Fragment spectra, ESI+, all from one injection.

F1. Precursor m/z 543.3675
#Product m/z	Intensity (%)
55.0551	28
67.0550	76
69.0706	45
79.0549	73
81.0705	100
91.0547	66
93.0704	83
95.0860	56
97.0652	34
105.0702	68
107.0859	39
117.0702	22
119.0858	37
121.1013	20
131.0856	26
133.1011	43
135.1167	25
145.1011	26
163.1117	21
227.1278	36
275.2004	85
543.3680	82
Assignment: Main product ions: 275.2004 C18H27O2+, 93.0704 C7H9+, 81.0705 C6H9+, 67.0550 C5H7+. Composition C33H51O6+; not identified further. Confidence 0.95. Collision energy 27.5.

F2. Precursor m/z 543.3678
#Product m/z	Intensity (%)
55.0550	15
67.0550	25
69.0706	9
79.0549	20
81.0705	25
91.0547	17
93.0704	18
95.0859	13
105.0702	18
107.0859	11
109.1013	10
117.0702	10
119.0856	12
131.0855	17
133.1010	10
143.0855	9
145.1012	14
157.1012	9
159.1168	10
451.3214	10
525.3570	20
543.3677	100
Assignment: Composition C33H51O6+; not identified further. Confidence 0.98. Collision energy 27.5.

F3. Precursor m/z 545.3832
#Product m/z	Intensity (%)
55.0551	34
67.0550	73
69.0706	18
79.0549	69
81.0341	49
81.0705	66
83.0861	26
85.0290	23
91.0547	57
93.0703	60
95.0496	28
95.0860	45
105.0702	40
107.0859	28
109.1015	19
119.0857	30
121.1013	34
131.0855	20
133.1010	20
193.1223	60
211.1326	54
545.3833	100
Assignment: Composition C33H53O6+; not identified further. Confidence 0.94. Collision energy 27.5.

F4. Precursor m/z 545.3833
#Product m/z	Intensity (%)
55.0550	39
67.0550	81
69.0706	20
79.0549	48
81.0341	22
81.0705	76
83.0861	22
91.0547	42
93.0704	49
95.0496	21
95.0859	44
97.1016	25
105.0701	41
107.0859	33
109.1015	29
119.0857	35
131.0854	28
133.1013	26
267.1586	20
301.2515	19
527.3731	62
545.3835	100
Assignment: Assigned ions: 527.3731 C33H51O5+, 95.0859 C7H11+, 93.0704 C7H9+, 81.0705 C6H9+, 79.0549 C6H7+, 67.0550 C5H7+. Composition C33H53O6+; not identified further. Confidence 0.94. Collision energy 27.5.

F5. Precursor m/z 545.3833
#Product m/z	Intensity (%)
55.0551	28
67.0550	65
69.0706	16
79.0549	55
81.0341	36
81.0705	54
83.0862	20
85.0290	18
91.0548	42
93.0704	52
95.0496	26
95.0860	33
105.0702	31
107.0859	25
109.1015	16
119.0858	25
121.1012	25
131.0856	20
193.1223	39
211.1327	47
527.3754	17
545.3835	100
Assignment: Fragments: 211.1327 C12H19O3+, 93.0704 C7H9+, 91.0548 C7H7+, 81.0705 C6H9+, 79.0549 C6H7+, 67.0550 C5H7+. Composition C33H53O6+; not identified further. Confidence 0.94. Collision energy 27.5.

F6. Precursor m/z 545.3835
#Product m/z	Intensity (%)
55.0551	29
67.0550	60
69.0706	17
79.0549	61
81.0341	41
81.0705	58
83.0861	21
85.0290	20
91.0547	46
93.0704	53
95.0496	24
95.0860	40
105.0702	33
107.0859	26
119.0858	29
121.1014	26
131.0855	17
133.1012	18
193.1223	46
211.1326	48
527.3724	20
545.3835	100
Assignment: Composition C33H53O6+; not identified further. Confidence 0.94. Collision energy 27.5.

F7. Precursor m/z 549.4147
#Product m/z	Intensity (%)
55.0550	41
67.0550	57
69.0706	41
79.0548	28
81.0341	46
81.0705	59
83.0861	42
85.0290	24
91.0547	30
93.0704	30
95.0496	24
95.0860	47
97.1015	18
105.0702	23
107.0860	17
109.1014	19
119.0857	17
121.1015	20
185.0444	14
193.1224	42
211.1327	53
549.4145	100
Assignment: Peaks explained: 211.1327 C12H19O3+, 193.1224 C12H17O2+, 95.0860 C7H11+, 81.0705 C6H9+, 81.0341 C5H5O+, 67.0550 C5H7+. Composition C33H57O6+; not identified further. Likely class: Glycerolipids. Confidence 0.98. Collision energy 27.5.

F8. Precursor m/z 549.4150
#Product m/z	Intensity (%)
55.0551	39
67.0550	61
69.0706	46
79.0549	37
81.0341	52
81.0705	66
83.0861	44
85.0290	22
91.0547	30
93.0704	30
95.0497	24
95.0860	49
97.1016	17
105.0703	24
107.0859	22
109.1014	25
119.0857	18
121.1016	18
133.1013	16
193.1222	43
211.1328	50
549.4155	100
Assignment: Main product ions: 211.1328 C12H19O3+, 95.0860 C7H11+, 81.0705 C6H9+, 81.0341 C5H5O+, 69.0706 C5H9+, 67.0550 C5H7+. Composition C33H57O6+; not identified further. Likely class: Glycerolipids. Confidence 0.98. Collision energy 27.5.

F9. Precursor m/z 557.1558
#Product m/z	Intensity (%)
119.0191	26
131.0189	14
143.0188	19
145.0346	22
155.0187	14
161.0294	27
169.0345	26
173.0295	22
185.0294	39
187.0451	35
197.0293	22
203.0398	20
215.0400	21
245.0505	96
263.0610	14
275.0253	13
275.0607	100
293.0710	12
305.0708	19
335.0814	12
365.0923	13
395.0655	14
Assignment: Unassigned. Collision energy 27.5.

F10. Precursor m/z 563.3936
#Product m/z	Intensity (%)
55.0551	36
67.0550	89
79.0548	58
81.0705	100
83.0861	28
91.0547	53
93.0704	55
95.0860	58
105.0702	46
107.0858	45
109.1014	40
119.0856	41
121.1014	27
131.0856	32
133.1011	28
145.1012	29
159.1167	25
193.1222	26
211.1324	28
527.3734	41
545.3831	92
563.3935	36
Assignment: Assigned ions: 545.3831 C33H53O6+, 95.0860 C7H11+, 93.0704 C7H9+, 81.0705 C6H9+, 79.0548 C6H7+, 67.0550 C5H7+. Composition C33H55O7+; not identified further. Confidence 0.96. Collision energy 27.5.

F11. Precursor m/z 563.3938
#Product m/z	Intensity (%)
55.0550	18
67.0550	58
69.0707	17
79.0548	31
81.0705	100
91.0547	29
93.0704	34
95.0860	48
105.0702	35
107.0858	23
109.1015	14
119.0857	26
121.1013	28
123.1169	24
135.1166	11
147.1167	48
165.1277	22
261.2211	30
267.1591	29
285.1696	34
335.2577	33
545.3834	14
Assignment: Composition C33H55O7+; not identified further. Confidence 0.98. Collision energy 27.5.

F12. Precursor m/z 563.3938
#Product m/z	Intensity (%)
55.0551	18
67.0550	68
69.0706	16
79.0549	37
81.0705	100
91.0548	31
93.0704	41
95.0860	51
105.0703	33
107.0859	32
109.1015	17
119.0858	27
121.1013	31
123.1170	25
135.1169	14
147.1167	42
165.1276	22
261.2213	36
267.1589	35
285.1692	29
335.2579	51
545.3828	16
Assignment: Composition C33H55O7+; not identified further. Confidence 0.98. Collision energy 27.5.

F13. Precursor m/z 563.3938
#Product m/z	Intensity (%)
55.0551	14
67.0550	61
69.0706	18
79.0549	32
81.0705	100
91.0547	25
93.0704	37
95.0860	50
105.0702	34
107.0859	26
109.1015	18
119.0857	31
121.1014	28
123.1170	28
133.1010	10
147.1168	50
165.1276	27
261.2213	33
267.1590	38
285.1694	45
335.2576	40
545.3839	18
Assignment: Main product ions: 147.1168 C11H15+, 95.0860 C7H11+, 81.0705 C6H9+, 67.0550 C5H7+. Composition C33H55O7+; not identified further. Confidence 0.98. Collision energy 27.5.

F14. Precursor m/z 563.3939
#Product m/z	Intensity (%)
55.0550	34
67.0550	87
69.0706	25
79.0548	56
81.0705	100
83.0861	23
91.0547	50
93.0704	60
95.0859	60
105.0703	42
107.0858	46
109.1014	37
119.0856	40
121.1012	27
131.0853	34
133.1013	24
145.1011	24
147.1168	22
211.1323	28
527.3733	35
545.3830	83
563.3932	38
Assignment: Composition C33H55O7+; not identified further. Confidence 0.96. Collision energy 27.5.

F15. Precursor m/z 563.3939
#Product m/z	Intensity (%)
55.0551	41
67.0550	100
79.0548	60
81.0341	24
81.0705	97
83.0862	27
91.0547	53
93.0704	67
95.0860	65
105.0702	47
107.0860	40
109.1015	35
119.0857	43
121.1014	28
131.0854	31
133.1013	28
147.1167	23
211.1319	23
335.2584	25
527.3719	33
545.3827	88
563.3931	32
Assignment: Composition C33H55O7+; not identified further. Confidence 0.96. Collision energy 27.5.

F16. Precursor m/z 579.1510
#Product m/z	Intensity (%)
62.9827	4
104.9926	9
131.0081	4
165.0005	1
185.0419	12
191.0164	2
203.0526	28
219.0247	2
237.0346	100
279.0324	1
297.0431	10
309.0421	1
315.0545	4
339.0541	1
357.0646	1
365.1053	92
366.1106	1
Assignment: Not annotated. Collision energy 27.5.

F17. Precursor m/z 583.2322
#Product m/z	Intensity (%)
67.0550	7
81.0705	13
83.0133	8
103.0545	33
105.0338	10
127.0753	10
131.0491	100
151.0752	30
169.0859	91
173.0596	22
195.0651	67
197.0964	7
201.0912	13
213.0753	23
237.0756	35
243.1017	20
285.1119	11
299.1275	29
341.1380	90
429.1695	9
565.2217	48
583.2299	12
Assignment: Composition C35H35O8+; not identified further. Confidence 0.98. Collision energy 27.5.

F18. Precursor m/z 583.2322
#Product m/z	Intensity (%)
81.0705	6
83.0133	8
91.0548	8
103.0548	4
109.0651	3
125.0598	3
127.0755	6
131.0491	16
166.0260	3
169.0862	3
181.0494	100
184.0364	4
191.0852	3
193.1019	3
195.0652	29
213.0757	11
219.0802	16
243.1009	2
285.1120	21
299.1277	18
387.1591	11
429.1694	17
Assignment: Peaks explained: 429.1694 C27H25O5+, 299.1277 C18H19O4+, 285.1120 C17H17O4+, 219.0802 C16H11O+, 195.0652 C10H11O4+, 181.0494 C9H9O4+. Ion C35H35O8+, likely [M+H]+ of C35H34O8; structure open. Confidence 0.95. Collision energy 27.5.

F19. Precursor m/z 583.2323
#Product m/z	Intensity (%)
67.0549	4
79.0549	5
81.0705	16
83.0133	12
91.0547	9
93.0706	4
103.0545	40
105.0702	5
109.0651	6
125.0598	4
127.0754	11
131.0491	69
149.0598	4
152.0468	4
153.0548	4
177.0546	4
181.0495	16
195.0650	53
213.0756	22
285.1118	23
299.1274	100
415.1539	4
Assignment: Ion C35H35O8+, likely [M+H]+ of C35H34O8; structure open. Confidence 0.92. Collision energy 27.5.

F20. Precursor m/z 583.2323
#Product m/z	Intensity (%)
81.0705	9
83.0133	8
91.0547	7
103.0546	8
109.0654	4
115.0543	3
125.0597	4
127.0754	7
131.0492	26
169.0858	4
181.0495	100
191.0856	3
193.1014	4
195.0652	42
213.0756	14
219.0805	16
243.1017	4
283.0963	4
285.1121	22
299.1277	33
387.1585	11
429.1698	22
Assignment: Ion C35H35O8+, likely [M+H]+ of C35H34O8; structure open. Confidence 0.95. Collision energy 27.5.

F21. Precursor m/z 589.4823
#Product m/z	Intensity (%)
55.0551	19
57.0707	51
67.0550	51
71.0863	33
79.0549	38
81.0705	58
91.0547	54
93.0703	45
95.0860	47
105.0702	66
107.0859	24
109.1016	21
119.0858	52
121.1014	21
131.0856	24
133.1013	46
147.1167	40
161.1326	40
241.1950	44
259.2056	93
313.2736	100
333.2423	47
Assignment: Ion C37H65O5+, likely [M+H]+ of C37H64O5; structure open. Likely class: Glycerolipids. Confidence 0.91. Collision energy 27.5.

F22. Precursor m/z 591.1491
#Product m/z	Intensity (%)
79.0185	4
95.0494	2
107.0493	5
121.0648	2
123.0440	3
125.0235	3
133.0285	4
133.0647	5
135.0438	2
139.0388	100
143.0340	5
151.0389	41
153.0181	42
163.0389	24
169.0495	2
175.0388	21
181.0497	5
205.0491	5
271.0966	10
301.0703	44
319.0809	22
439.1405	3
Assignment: Ion C31H27O12+, likely [M+H]+ of C31H26O12; structure open. Likely class: Flavonoids. Confidence 0.96. Collision energy 27.5.

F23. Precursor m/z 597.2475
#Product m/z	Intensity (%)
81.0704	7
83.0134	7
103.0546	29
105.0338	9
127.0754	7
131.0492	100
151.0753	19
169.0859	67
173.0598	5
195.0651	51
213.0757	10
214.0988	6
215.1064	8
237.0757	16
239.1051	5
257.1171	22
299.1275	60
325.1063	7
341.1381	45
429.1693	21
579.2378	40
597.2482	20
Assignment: Composition C36H37O8+; not identified further. Likely class: Benzene and substituted derivatives. Confidence 0.96. Collision energy 27.5.

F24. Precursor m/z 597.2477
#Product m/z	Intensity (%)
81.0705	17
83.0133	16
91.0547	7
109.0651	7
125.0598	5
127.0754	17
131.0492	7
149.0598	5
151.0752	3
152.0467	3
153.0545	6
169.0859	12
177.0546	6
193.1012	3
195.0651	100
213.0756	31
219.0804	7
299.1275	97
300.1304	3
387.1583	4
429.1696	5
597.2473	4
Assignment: C36H37O8+: either [2M+H]+ of C18H18O4, whose ion is the main fragment, or one molecule of that size. Collision energy 27.5.

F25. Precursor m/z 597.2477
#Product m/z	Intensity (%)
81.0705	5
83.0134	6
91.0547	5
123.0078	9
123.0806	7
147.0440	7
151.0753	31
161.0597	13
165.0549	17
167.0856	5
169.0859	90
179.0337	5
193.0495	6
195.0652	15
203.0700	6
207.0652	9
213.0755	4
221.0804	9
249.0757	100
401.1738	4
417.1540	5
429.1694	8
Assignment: Fragment formulas: 249.0757 C13H13O5+, 169.0859 C9H13O3+, 151.0753 C9H11O2+. Ion formula probably C36H37O8+. Confidence 0.70. Collision energy 27.5.

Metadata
Study organism: Morella rubra
Instrument: Q Exactive
Project: Reference metabolome of Morella rubra, several tissues, redundant spectra removed
